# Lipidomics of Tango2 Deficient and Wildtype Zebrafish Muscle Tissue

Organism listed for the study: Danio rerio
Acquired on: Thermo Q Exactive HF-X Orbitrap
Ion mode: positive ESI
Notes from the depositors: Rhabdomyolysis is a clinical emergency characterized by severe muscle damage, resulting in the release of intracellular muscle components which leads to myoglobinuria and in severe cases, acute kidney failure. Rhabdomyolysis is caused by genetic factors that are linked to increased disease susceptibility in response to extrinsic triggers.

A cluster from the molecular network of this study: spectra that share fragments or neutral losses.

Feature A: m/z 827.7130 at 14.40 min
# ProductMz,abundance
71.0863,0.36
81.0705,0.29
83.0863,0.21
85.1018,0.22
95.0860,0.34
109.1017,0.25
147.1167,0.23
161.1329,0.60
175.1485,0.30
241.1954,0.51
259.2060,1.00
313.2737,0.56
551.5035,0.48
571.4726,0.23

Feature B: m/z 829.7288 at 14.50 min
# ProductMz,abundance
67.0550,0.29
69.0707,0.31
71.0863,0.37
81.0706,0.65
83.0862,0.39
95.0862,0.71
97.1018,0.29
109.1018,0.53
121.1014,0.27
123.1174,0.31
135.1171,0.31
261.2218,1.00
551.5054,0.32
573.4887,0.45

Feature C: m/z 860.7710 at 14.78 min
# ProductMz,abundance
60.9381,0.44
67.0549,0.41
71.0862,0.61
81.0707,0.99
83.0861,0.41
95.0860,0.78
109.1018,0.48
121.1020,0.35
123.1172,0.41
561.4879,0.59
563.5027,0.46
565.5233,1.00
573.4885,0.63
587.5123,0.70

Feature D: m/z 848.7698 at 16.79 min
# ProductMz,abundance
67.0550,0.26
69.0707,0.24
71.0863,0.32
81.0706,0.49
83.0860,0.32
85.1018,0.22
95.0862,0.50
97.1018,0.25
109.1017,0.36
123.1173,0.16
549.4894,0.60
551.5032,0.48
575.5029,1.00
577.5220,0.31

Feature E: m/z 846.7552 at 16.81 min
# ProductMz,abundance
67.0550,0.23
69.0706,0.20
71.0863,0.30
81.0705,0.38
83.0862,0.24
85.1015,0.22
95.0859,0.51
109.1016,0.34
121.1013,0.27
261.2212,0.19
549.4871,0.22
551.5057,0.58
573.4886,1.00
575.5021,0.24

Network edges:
B to E: +17.0264, +H3N
A to B: +2.0159, +H2
E to D: +2.0146, +H2
E to C: +14.0158, +CH2

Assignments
B: Best ion formula, uncertain: C53H97O6+.
E: Level 3: TG 50:3 | C53H96O6 | [M+NH4]+.
A: Ion C53H95O6+, likely [M+H]+ of C53H94O6; structure open. Likely class: Glycerolipids.
D: Main product ions: 549.4894 C35H65O4+, 95.0862 C7H11+. Lipid: TG 50:2 (C53H98O6, [M+NH4]+).
C: Best ion formula, uncertain: C54H102NO6+.
